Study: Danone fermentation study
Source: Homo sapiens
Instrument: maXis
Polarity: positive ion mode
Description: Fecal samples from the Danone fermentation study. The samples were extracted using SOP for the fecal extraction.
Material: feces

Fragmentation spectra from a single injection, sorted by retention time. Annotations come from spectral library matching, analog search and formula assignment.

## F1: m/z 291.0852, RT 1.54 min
**+, up to 5%** 95.0449, 127.0353, 151.0375, 152.9285, 161.0560, 163.0382 [C9H7O3+], 166.0582, 169.0425, 177.0857, 178.9814, 179.0708 [C10H11O3+], 188.0684, 205.0186, 205.0932, 223.0864, 231.0860, 237.9773, 241.0887, 244.9541, 246.0448, 249.0690, 270.0676, 274.0757
**++, 5 to 25%** 115.0554, 124.0475, 140.0439, 147.0434 [C9H7O2+], 165.0560, 207.0630
**+++, 25 to 60%** 123.0445 [C7H7O2+], 291.0837 [precursor]
**++++, over 60%** 139.0388 [C7H7O3+]
Result: Neutral formula C15H14O6 ([M+H]+); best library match epicatechin, SMILES Oc1cc(O)c2c(c1)OC(c1ccc(O)c(O)c1)C(O)C2. The spectrum does not separate it from 3`,4,4`,5,7-Pentahydroxyflavan (Oc1cc(O)c2c(c1)OC(c1ccc(O)c(O)c1)CC2O).

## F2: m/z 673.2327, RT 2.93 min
**+, up to 5%** 129.0539, 163.0762, 183.0494, 184.0768, 197.0810, 200.0625, 211.0651, 241.0694, 251.0857, 253.0761, 277.1028, 283.0840, 291.0978, 313.1314, 328.3339, 337.1067, 365.1390, 527.1736, 612.3362, 671.3520
**++, 5 to 25%** 153.0535 [C8H9O3+], 182.0515, 185.0805 [C9H13O4+], 199.0591 [C9H11O5+], 295.1175 [C15H19O6+], 325.0874, 343.1013 [C15H19O9+]
**++++, over 60%** 181.0488 [C9H9O4+]
Result: The ion is C30H41O17+. Class: Tannins. (p = 0.99)

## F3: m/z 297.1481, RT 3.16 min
**+, up to 5%** 81.0724, 105.0331 [C7H5O+], 153.0720, 166.0762, 167.0832, 168.0551, 181.0625, 195.0792 [C14H11O+], 197.0930, 205.0656, 209.0953 [C15H13O+ loss of C4H8O2], 210.0977, 212.0823, 213.0898 [C14H13O2+ loss of C5H8O], 215.0217, 218.0750, 224.0832, 225.0917 [C15H13O2+ loss of C4H8O], 231.0806 [C17H11O+ loss of C2H10O2], 239.1003, 250.1013, 252.1078, 264.1187
**++, 5 to 25%** 99.0803 [C6H11O+], 197.0595 [C13H9O2+], 199.0734, 211.0742 [C14H11O2+ loss of C5H10O], 219.0806 [C16H11O+ loss of C3H10O2], 223.0740 [C15H11O2+ loss of C4H10O], 237.0926, 238.0953, 251.1054 [C17H15O2+ loss of C2H6O], 261.1261 [C19H17O+ loss of 2 H2O], 280.1388
**+++, 25 to 60%** 279.1388 [C19H19O2+ loss of H2O]
**++++, over 60%** 297.1472 [precursor]
Result: Ion C19H21O3+, likely [M+H]+ of C19H20O3; structure open. (p = 0.91).
Chance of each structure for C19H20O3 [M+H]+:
- 16% acerogenin E, O=C1CCCCc2ccc(O)c(c2)-c2cc(ccc2O)CC1
- 84% other

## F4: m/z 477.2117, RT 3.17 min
**+, up to 5%** 99.0796, 127.0403, 165.0749, 195.0804, 209.0944, 213.0920, 215.0856, 221.0919, 224.0801, 233.0935, 238.0970, 250.0979, 251.0757, 262.1312, 265.1404, 267.1533, 299.1521, 316.1585, 345.1412, 373.1057
**++, 5 to 25%** 149.0604 [C9H9O2+], 197.0577, 199.0751 [C13H11O2+], 211.0778, 219.0785, 223.0755 [C15H11O2+], 225.0887, 251.1073 [C17H15O2+], 261.1248, 280.1422, 283.0249, 315.1582 [C19H23O4+]
**+++, 25 to 60%** 237.0912 [C16H13O2+], 298.1516
**++++, over 60%** 279.1384 [C19H19O2+], 297.1487 [C19H21O3+]
Result: Ion C25H33O9+, likely [M+H]+ of C25H32O9; structure open. (p = 0.97)

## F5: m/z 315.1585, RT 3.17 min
**+, up to 5%** 151.0411, 183.0780, 189.0677, 195.0820, 199.0741, 205.1035, 210.0691, 211.0759, 213.0918, 219.0811, 224.0790, 237.0901 [C16H13O2+ loss of C3H10O2], 238.0962, 251.1032
**++, 5 to 25%** 105.0330 [C7H5O+], 150.0620, 223.0728, 230.0695, 279.1391 [C19H19O2+ loss of 2 H2O], 297.1493 [C19H21O3+ loss of H2O]
**++++, over 60%** 149.0593 [C9H9O2+]
Result: Ion C19H23O4+, likely [M+H]+ of C19H22O4; structure open. Class: Benzene and substituted derivatives. (p = 0.94)

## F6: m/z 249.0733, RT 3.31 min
**+, up to 5%** 135.0788, 142.0694, 171.1161, 193.0516, 220.0890, 232.1719
**++, 5 to 25%** 85.0992, 100.9910, 105.0330 [C7H5O+], 118.9207, 130.0571, 135.0446 [C8H7O2+], 166.9778, 169.9786, 178.0803, 179.1099, 190.1225, 195.0578, 196.0765, 204.0740, 209.0497, 227.0530, 231.2178, 247.1397
**+++, 25 to 60%** 215.0225
**++++, over 60%** 129.0519 [C4H10NaO3+], 249.0746 [precursor]
Result: The ion is C11H14NaO5+. This ion alone may not settle the call. (p = 0.94)

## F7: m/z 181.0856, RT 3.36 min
**+, up to 5%** 142.0567, 153.0253, 157.9788, 162.0924, 171.0685
**++, 5 to 25%** 123.0799 [C8H11O+ loss of C2H2O2], 123.9013, 124.0473, 134.9427, 163.0719, 181.0849 [precursor]
**+++, 25 to 60%** 79.0539 [C6H7+], 105.0335 [C7H5O+ loss of C3H8O2]
**++++, over 60%** 123.0438 [C7H7O2+ loss of C3H6O]
Result: Ion C10H13O3+, likely [M+H]+ of C10H12O3; structure open. Class: Benzene and substituted derivatives. (p = 0.95).
Chance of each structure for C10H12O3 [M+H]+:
- 28% 2-hydroxypropyl benzoate, CC(O)COC(=O)c1ccccc1
- 16% 1-hydroxypropan-2-yl benzoate, CC(CO)OC(=O)c1ccccc1
- 5% 3-hydroxypropyl benzoate, O=C(OCCCO)c1ccccc1
- 51% other

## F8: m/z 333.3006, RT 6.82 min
**+, up to 5%** 111.1186, 141.1627, 150.0646, 183.2124, 184.2145, 271.2633, 331.2119
**++, 5 to 25%** 85.1008 [C6H13+], 99.1165 [C7H15+], 107.0698 [C4H11O3+], 113.1320 [C8H17+], 149.0605, 152.1008, 333.3002 [precursor]
**+++, 25 to 60%** 133.0856
**++++, over 60%** 89.0599, 151.0959 [C6H15O4+]
Result: The ion is C19H41O4+. Class: Organooxygen compounds. (p = 1.00)

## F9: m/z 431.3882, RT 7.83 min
**+, up to 5%** 85.0914, 97.1002 [C7H13+], 123.0843, 141.1229, 145.0548, 161.1279, 164.0856, 176.1437, 191.0842
**++, 5 to 25%** 81.0703 [C6H9+], 95.0873, 121.0998, 133.1003 [C10H13+], 151.1091, 159.1165 [C12H15+], 161.1487, 163.1492, 165.1454, 171.0980, 173.1333, 183.1184, 188.1576, 201.1674, 247.0179, 273.2464, 301.2957, 313.2906, 395.3730, 396.3739, 414.3202, 414.3783, 429.2683, 429.3094, 429.3303, 429.3658
**++++, over 60%** 413.3773 [C29H49O+ loss of H2O]
Result: The ion is C29H51O2+. (p = 0.99)

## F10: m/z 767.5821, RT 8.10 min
**+, up to 5%** 133.1040, 134.1042, 135.1185, 149.1320 [C11H17+], 165.0944, 177.1106, 193.1241, 201.1617, 203.1427, 217.1960, 221.1541 [C14H21O2+], 249.9256, 261.1797, 275.2076, 311.2724, 321.2644, 336.2342, 338.1138, 355.2660, 358.2455, 375.2895 [C24H39O3+], 427.2859, 714.5575, 732.5543, 750.5562
**++, 5 to 25%** 175.1483 [C13H19+], 215.1774, 229.1663, 247.1702 [C16H23O2+], 339.2737, 358.2820, 713.5589, 731.5709, 749.5727 [C48H77O6+ loss of H2O], 767.5812 [precursor]
**++++, over 60%** 357.2779 [C24H37O2+]
Result: CC(CCC(=O)O)C1CCC2C3C(O)CC4CC(OC(=O)CCC(C)C5CCC6C7CCC8CC(O)CCC8(C)C7CC(O)C56C)CCC4(C)C3CCC12C or a close isomer (C48H78O7, [M+H]+). Class: Steroids and steroid derivatives. (p = 0.91).
Chance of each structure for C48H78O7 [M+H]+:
- 7% CC(CCC(=O)OC1CCC2(C)C(CCC3C2CC(O)C2(C)C(C(C)CCC(=O)O)CCC32)C1)C1CCC2C3CCC4CC(O)CCC4(C)C3CC(O)C12C
- 7% CC(CCC(=O)OC1CCC2(C)C(C1)CC(O)C1C2CCC2(C)C(C(C)CCC(=O)O)CCC12)C1CCC2C3C(O)CC4CC(O)CCC4(C)C3CCC12C
- 3% CC(CCC(=O)O)C1CCC2C3C(O)CC4CC(OC(=O)CCC(C)C5CCC6C7CCC8CC(O)CCC8(C)C7CC(O)C56C)CCC4(C)C3CCC12C
- 83% other

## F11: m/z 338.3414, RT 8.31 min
**+, up to 5%** 81.0692 [C6H9+], 83.0853 [C6H11+], 85.1036, 86.0595 [C4H8NO+], 95.0851 [C7H11+], 100.0770, 109.1004 [C8H13+], 111.0801 [C7H11O+], 111.1175 [C8H15+], 114.0905 [C6H12NO+], 121.1006 [C9H13+], 123.1163 [C9H15+], 125.0968 [C8H13O+], 125.1322 [C9H17+], 128.1067 [C7H14NO+], 135.1165 [C10H15+], 139.1120 [C9H15O+], 142.1227 [C8H16NO+], 149.1337, 156.1378 [C9H18NO+], 163.1478 [C12H19+], 184.1685 [C11H22NO+], 198.1867, 212.2005 [C13H26NO+], 226.2227, 240.2309 [C15H30NO+ loss of C7H14], 254.2476 [C16H32NO+ loss of C6H12], 268.2633 [C17H34NO+ loss of C5H10], 282.2780 [C18H36NO+ loss of C4H8], 304.3031, 322.3142, 323.3242
**++, 5 to 25%** 97.1011 [C7H13+], 303.3045 [C22H39+ loss of H2O + NH3], 321.3150 [C22H41O+ loss of NH3]
**++++, over 60%** 338.3416 [precursor]
Result: [M+H]+ of FA 22:1 amide, C22H43NO; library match, given at the level the spectrum supports.

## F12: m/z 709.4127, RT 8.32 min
**+, up to 5%** 87.0445, 101.0959, 108.0792, 115.0732, 117.0923, 133.0902, 175.1339 [C7H16FN4+], 233.1947, 283.1721, 335.3251, 338.1001, 353.2504, 366.1407, 493.1268, 509.2500, 530.4070, 539.2806, 549.2604, 578.2667, 579.2814 [C33H33F2N8+], 580.2952, 613.3258, 652.3332, 653.3543 [C37H43F2N8O+ loss of C4H8], 654.3513, 656.4901, 661.9438, 706.4814, 706.5329, 706.9598, 707.4753, 707.7384
**++, 5 to 25%** 337.1042 [C19H11N7+•], 365.1344 [C26H18FO+]
**+++, 25 to 60%** 707.4015
**++++, over 60%** 709.4125 [precursor]
Result: Formula C41H50F2N8O ([M+H]+), rings plus double bonds: 20. No structure assigned.

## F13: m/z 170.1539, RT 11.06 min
**+, up to 5%** 130.0629, 154.0738
**++, 5 to 25%** 111.1173 [C8H15+ loss of C2H5NO]
**+++, 25 to 60%** 128.1434 [C8H18N+ loss of C2H2O]
**++++, over 60%** 170.1548 [precursor]
Result: Ion C10H20NO+, likely [M+H]+ of C10H19NO; structure open. (p = 0.95).
Chance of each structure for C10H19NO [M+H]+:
- 11% N-oct-7-enylacetamide, C=CCCCCCCNC(C)=O
- 89% other
